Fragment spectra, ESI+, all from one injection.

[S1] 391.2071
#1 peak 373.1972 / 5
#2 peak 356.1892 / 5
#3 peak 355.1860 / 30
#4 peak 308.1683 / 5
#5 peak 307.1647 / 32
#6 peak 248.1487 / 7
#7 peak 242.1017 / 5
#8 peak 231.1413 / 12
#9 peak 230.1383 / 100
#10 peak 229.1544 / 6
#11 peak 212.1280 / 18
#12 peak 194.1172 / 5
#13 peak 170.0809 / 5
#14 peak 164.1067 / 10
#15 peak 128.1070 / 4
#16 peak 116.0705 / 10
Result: Ion C17H31N2O8+, likely [M+H]+ of C17H30N2O8; structure open. Class: Carboxylic acids and derivatives. (p = 0.94). Retention time: 2.5 min.
Peaks:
  116.0705 = C5H10NO2+
  128.1070 = C7H14NO+
  164.1067 = C10H14NO+
  170.0809 = C8H12NO3+
  194.1172 = C11H16NO2+ loss of C6H15NO6
  212.1280 = C11H18NO3+ loss of C6H13NO5
  229.1544 = C11H21N2O3+ loss of C6H10O5
  230.1383 = C11H20NO4+ loss of C6H11NO4
  242.1017 = C11H16NO5+ loss of C6H15NO3
  248.1487 = C11H22NO5+ loss of C6H9NO3
  307.1647 = C16H23N2O4+ loss of CH8O4
  355.1860 = C17H27N2O6+ loss of 2 H2O
  373.1972 = C17H29N2O7+ loss of H2O
Ranked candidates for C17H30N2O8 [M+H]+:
  CC(C)CC(NCC(=O)C(O)C(O)C(O)CO)C(=O)N1CCCC1C(=O)O (in silico): 0.17
  CCC(C)C(NCC(=O)C(O)C(O)C(O)CO)C(=O)N1CCCC1C(=O)O (in silico): 0.03
  not listed: 0.80

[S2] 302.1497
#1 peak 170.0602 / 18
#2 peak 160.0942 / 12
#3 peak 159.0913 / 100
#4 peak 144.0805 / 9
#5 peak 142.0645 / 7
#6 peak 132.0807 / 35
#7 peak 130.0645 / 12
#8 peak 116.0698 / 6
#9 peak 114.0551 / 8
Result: Tentative: trp-pro (C16H19N3O3, [M+H]+), NC(Cc1c[nH]c2ccccc12)C(=O)N1CCCC1C(=O)O, or a close isomer. Compound class: Organic acids and derivatives > Carboxylic acids and derivatives. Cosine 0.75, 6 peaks. Retention time: 3.3 min.
Peaks:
  132.0807 = C9H10N+ loss of C7H10N2O3
  144.0805 = C10H10N+ loss of C6H10N2O3
  159.0913 = C10H11N2+ loss of C6H9NO3
  170.0602 = C11H8NO+ loss of C5H12N2O2

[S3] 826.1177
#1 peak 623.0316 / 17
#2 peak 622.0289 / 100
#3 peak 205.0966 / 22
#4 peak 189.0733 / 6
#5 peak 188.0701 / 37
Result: Unassigned. Retention time: 2.2 min.

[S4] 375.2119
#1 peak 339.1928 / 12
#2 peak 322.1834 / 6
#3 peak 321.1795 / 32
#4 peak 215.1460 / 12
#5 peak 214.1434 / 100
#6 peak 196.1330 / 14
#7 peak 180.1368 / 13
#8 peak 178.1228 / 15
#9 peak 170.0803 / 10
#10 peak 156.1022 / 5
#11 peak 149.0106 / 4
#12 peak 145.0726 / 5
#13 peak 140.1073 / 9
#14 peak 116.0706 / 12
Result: Ion C17H31N2O7+, likely [M+H]+ of C17H30N2O7; structure open. Class: Carboxylic acids and derivatives. (p = 0.95). Retention time: 2.8 min.
Peaks:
  116.0706 = C5H10NO2+
  140.1073 = C8H14NO+
  156.1022 = C8H14NO2+
  170.0803 = C8H12NO3+
  178.1228 = C11H16NO+ loss of C6H15NO6
  196.1330 = C11H18NO2+ loss of C6H13NO5
  214.1434 = C11H20NO3+ loss of C6H11NO4
  321.1795 = C17H25N2O4+ loss of 3 H2O

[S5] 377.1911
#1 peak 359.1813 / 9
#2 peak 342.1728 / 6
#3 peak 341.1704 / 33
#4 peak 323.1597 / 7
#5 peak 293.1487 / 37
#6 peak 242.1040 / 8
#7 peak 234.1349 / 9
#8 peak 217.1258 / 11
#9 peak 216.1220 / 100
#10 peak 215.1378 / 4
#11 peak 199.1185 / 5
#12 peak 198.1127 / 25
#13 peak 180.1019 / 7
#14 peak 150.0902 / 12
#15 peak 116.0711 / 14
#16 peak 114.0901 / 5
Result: Ion C16H29N2O8+, likely [M+H]+ of C16H28N2O8; structure open. Class: Carboxylic acids and derivatives. (p = 0.99). Retention time: 2.1 min.
Peaks:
  116.0711 = C5H10NO2+
  150.0902 = C9H12NO+
  180.1019 = C10H14NO2+ loss of C6H15NO6
  198.1127 = C10H16NO3+ loss of C6H13NO5
  215.1378 = C10H19N2O3+ loss of C6H10O5
  216.1220 = C10H18NO4+ loss of C6H11NO4
  293.1487 = C15H21N2O4+ loss of CH8O4
  323.1597 = C16H23N2O5+ loss of 3 H2O
  341.1704 = C16H25N2O6+ loss of 2 H2O
  359.1813 = C16H27N2O7+ loss of H2O
Ranked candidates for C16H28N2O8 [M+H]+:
  CC(C)C(NCC(=O)C(O)C(O)C(O)CO)C(=O)N1CCCC1C(=O)O (in silico): 0.14
  not listed: 0.86

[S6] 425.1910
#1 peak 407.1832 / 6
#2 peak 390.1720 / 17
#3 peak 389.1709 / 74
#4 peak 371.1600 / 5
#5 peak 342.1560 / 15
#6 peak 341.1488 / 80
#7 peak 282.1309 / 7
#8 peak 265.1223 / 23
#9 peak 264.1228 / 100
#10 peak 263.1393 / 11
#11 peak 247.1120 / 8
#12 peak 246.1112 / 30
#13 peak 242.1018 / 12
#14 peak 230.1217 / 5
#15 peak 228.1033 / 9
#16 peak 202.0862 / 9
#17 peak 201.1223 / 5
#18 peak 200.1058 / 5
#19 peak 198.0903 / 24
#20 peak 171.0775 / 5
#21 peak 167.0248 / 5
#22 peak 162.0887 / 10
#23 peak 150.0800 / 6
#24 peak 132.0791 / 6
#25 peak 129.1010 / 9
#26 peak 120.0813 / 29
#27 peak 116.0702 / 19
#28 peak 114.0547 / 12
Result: Ion C20H29N2O8+, likely [M+H]+ of C20H28N2O8; structure open. Class: Carboxylic acids and derivatives. (p = 0.98). Retention time: 3.2 min.
Peaks:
  114.0547 = C5H8NO2+
  116.0702 = C5H10NO2+
  120.0813 = C8H10N+
  198.0903 = C13H12NO+
  200.1058 = C13H14NO+
  201.1223 = C9H17N2O3+
  202.0862 = C12H12NO2+
  242.1018 = C11H16NO5+ loss of C9H13NO3
  246.1112 = C14H16NO3+ loss of C6H13NO5
  263.1393 = C14H19N2O3+ loss of C6H10O5
  264.1228 = C14H18NO4+ loss of C6H11NO4
  265.1223 = C18H17O2+ loss of C2H12N2O6
  341.1488 = C19H21N2O4+ loss of CH8O4
  342.1560 = C19H22N2O4+•
  371.1600 = C20H23N2O5+ loss of 3 H2O
  389.1709 = C20H25N2O6+ loss of 2 H2O
Ranked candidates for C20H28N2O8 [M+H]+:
  O=C(CNC(Cc1ccccc1)C(=O)N1CCCC1C(=O)O)C(O)C(O)C(O)CO (in silico): 0.19
  O=C(O)C1CCCN1C(=O)C(Cc1ccccc1)NCC1(O)OC(CO)C(O)C1O (in silico): 0.04
  not listed: 0.77

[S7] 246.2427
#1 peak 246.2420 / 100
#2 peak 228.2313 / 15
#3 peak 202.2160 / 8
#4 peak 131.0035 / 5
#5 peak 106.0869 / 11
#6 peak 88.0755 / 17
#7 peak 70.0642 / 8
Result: Ion formula C14H32NO2+; adduct and structure open. (p = 1.00). Retention time: 4.8 min.
Peaks:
  202.2160 = C12H28NO+ loss of C2H4O
  228.2313 = C14H30NO+ loss of H2O
  246.2420 = C14H32NO2+ precursor

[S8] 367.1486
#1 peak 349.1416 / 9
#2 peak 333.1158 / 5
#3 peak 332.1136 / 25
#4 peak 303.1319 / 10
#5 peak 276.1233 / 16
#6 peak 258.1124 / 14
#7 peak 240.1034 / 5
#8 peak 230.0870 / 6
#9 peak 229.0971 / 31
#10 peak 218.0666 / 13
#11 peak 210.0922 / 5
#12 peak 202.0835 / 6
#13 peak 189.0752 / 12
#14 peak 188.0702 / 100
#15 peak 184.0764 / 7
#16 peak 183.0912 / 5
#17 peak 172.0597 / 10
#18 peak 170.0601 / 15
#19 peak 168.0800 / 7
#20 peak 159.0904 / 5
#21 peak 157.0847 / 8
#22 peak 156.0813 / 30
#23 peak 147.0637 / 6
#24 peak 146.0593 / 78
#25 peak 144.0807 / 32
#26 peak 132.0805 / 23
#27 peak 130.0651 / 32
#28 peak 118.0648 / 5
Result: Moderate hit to 1-beta-D-Glucopyranosyl-L-tryptophan, NC(Cc1cn(C2OC(CO)C(O)C(O)C2O)c2ccccc12)C(=O)O; C17H22N2O7 as [M+H]+. The formula is firmer than the structure. Compound class: Nucleoside and nucleotide analogues. Retention time: 2.2 min.
Peaks:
  118.0648 = C8H8N+
  130.0651 = C9H8N+
  132.0805 = C9H10N+
  144.0807 = C10H10N+
  146.0593 = C9H8NO+
  156.0813 = C11H10N+
  168.0800 = C12H10N+ loss of C5H13NO7
  170.0601 = C11H8NO+ loss of C6H15NO6
  172.0597 = C7H10NO4+ loss of C10H13NO3
  183.0912 = C12H11N2+ loss of C5H12O7
  184.0764 = C12H10NO+ loss of C5H13NO6
  188.0702 = C11H10NO2+ loss of C6H13NO5
  218.0666 = C8H12NO6+ loss of C9H11NO
  229.0971 = C13H13N2O2+ loss of C4H10O5
  258.1124 = C15H16NO3+ loss of C2H7NO4
  276.1233 = C15H18NO4+ loss of C2H5NO3
  332.1136 = C17H18NO6+ loss of H2O + NH3

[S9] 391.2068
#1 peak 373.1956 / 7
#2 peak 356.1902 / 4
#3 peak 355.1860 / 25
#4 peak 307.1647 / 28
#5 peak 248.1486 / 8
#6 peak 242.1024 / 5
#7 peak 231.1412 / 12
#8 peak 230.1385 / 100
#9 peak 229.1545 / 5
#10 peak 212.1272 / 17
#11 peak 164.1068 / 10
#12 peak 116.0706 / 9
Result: Ion C17H31N2O8+, likely [M+H]+ of C17H30N2O8; structure open. Class: Carboxylic acids and derivatives. (p = 0.94). Retention time: 2.5 min.
Peaks:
  116.0706 = C5H10NO2+
  164.1068 = C10H14NO+
  212.1272 = C11H18NO3+ loss of C6H13NO5
  229.1545 = C11H21N2O3+ loss of C6H10O5
  230.1385 = C11H20NO4+ loss of C6H11NO4
  242.1024 = C11H16NO5+ loss of C6H15NO3
  248.1486 = C11H22NO5+ loss of C6H9NO3
  307.1647 = C16H23N2O4+ loss of CH8O4
  355.1860 = C17H27N2O6+ loss of 2 H2O
  373.1956 = C17H29N2O7+ loss of H2O
Ranked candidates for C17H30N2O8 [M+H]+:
  CC(C)CC(NCC(=O)C(O)C(O)C(O)CO)C(=O)N1CCCC1C(=O)O (in silico): 0.17
  CCC(C)C(NCC(=O)C(O)C(O)C(O)CO)C(=O)N1CCCC1C(=O)O (in silico): 0.03
  not listed: 0.80

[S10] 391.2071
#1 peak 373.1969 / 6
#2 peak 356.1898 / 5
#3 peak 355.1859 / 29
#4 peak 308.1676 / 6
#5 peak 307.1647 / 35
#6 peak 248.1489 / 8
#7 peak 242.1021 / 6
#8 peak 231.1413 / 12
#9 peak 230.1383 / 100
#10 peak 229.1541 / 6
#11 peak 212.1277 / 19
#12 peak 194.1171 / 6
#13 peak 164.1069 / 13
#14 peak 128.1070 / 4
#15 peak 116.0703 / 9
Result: Ion C17H31N2O8+, likely [M+H]+ of C17H30N2O8; structure open. Class: Carboxylic acids and derivatives. (p = 0.94). Retention time: 2.5 min.
Peaks:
  116.0703 = C5H10NO2+
  128.1070 = C7H14NO+
  164.1069 = C10H14NO+
  194.1171 = C11H16NO2+ loss of C6H15NO6
  212.1277 = C11H18NO3+ loss of C6H13NO5
  229.1541 = C11H21N2O3+ loss of C6H10O5
  230.1383 = C11H20NO4+ loss of C6H11NO4
  242.1021 = C11H16NO5+ loss of C6H15NO3
  248.1489 = C11H22NO5+ loss of C6H9NO3
  307.1647 = C16H23N2O4+ loss of CH8O4
  355.1859 = C17H27N2O6+ loss of 2 H2O
  373.1969 = C17H29N2O7+ loss of H2O
Ranked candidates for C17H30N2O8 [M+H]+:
  CC(C)CC(NCC(=O)C(O)C(O)C(O)CO)C(=O)N1CCCC1C(=O)O (in silico): 0.17
  CCC(C)C(NCC(=O)C(O)C(O)C(O)CO)C(=O)N1CCCC1C(=O)O (in silico): 0.03
  not listed: 0.80

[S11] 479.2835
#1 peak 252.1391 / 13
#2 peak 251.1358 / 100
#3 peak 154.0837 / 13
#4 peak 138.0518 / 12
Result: Ion formula C22H40N4NaO6+; adduct and structure open. Class: Carboxylic acids and derivatives. (p = 0.97). Retention time: 2.4 min.
Peaks:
  138.0518 = C5H9NNaO2+
  154.0837 = C6H13NNaO2+
  251.1358 = C11H20N2NaO3+

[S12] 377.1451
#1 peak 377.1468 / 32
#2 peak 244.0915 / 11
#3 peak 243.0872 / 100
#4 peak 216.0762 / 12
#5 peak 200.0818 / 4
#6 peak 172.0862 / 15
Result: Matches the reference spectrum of Riboflavin. Formula C17H20N4O6, ion [M+H]+, structure Cc1cc2nc3c(=O)[nH]c(=O)nc-3n(CC(O)C(O)C(O)CO)c2cc1C. Belongs to Pteridines and derivatives. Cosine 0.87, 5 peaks. Retention time: 3.3 min.
Peaks:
  172.0862 = C10H10N3+
  200.0818 = C11H10N3O+ loss of C6H11NO5
  216.0762 = C11H10N3O2+ loss of C6H11NO4
  243.0872 = C12H11N4O2+ from *n1c2nc(=O)[nH]c(=O)c-2nc2cc(C)c(C)cc21
  377.1468 = C17H21N4O6+ precursor

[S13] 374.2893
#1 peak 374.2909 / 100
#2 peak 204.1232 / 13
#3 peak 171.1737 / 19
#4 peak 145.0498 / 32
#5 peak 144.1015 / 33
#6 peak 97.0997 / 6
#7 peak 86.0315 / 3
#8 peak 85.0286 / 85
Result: Lipid: CAR 13:0;O (C20H39NO5, [M+H]+). Only the carbons, unsaturation and extra oxygens of the chain are known. Retention time: 5.2 min.
Peaks:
  85.0286 = C4H5O2+
  144.1015 = C7H14NO2+
  145.0498 = C6H9O4+
  171.1737 = C11H23O+
  204.1232 = C9H18NO4+ loss of C11H22O
  374.2909 = C20H40NO5+ precursor

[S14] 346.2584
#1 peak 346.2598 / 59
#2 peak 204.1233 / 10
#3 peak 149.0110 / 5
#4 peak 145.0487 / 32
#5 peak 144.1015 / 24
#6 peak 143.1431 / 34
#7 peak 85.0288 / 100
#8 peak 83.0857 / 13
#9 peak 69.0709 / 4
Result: acylcarnitine; CAR 11:0;O; C18H35NO5; [M+H]+. Only the carbons, unsaturation and extra oxygens of the chain are known. Retention time: 4.6 min.
Peaks:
  83.0857 = C6H11+
  85.0288 = C4H5O2+
  143.1431 = C9H19O+
  144.1015 = C7H14NO2+
  145.0487 = C6H9O4+
  204.1233 = C9H18NO4+ loss of C9H18O
  346.2598 = C18H36NO5+ precursor

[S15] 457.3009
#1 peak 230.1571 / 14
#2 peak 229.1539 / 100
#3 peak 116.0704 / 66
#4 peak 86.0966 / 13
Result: Ion formula C22H41N4O6+; adduct and structure open. Class: Carboxylic acids and derivatives. (p = 0.98). Retention time: 2.4 min.
Peaks:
  86.0966 = C5H12N+
  116.0704 = C5H10NO2+
  229.1539 = C11H21N2O3+

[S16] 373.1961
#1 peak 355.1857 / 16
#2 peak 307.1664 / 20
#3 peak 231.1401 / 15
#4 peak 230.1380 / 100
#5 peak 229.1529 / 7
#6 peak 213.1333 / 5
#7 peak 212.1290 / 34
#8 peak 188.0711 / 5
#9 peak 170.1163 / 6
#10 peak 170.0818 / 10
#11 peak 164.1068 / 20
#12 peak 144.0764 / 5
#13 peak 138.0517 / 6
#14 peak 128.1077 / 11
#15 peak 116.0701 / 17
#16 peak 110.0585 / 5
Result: Ion formula C17H29N2O7+; adduct and structure open. This ion alone may not settle the call. (p = 0.94). Retention time: 2.6 min.
Peaks:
  116.0701 = C5H10NO2+
  128.1077 = C7H14NO+
  164.1068 = C10H14NO+
  170.0818 = C8H12NO3+
  188.0711 = C11H10NO2+ loss of C6H19NO5
  230.1380 = C11H20NO4+ loss of C6H9NO3
  355.1857 = C17H27N2O6+ loss of H2O

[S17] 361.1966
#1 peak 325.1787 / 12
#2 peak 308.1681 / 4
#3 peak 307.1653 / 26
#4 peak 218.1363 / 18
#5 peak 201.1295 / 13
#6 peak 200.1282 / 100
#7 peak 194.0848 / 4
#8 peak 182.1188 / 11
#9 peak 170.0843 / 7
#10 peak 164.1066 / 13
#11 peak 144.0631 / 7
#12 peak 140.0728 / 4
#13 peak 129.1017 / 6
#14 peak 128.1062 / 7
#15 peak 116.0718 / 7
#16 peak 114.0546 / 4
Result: Ion formula C16H29N2O7+; adduct and structure open. (p = 0.93). Retention time: 2.6 min.
Peaks:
  114.0546 = C5H8NO2+
  128.1062 = C7H14NO+
  129.1017 = C6H13N2O+
  164.1066 = C10H14NO+ loss of C6H15NO6
  200.1282 = C10H18NO3+ loss of C6H11NO4
  307.1653 = C16H23N2O4+ loss of 3 H2O

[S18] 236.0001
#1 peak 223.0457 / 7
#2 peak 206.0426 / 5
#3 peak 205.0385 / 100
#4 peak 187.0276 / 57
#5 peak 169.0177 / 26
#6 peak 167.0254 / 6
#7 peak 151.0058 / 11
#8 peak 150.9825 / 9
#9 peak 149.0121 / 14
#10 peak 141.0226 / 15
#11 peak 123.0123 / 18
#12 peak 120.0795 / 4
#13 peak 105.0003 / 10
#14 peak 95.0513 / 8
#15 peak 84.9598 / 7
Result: No annotation. Retention time: 3.6 min.

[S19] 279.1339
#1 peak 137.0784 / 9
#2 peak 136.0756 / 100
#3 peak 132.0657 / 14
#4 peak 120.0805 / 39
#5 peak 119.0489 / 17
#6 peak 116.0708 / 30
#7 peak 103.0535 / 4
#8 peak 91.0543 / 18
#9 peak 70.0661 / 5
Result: C14H18N2O4, [M+H]+: tyrosyl-proline or an isomer (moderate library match). c1cc(O)ccc1CC(N)C(=O)N1CCCC1C(=O)O. Class: Organic acids and derivatives > Carboxylic acids and derivatives. Retention time: 2.1 min.
Peaks:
  91.0543 = C7H7+ loss of C7H12N2O4
  116.0708 = C5H10NO2+ loss of C9H9NO2
  119.0489 = C8H7O+ loss of C6H12N2O3
  120.0805 = C8H10N+ loss of C6H9NO4
  132.0657 = C5H10NO3+ loss of C9H9NO
  136.0756 = C8H10NO+ loss of C6H9NO3

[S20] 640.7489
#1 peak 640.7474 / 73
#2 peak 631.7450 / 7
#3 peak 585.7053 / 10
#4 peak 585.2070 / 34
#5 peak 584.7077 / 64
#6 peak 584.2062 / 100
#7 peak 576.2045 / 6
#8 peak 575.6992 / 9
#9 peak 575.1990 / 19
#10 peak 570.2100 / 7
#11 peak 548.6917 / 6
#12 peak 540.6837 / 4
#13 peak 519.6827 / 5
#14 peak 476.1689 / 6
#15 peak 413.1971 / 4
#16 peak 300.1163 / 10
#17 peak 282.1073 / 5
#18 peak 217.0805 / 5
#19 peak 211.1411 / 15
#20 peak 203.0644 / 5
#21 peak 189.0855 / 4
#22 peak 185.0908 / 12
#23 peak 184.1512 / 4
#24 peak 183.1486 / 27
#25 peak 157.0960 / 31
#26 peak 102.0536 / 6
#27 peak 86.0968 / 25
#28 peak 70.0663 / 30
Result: No annotation. Retention time: 2.6 min.

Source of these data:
Source given for the study: food metagenome
Instrument: maXis
Preparation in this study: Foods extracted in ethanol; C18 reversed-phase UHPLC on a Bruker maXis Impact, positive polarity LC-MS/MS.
Study design: Untargeted LC-MS/MS metabolomics of simple and complex foods extracted in ethanol, part of a global food survey (plate 1). Samples were run at different dilutions alongside solvent blanks and standard mixes.
Sample metadata: material: food; method: C18 RP-UHPLC, positive mode, maXis Impact; extract: ethanol; dose: 10x dilution
Title: FOOD Project - Plate 1
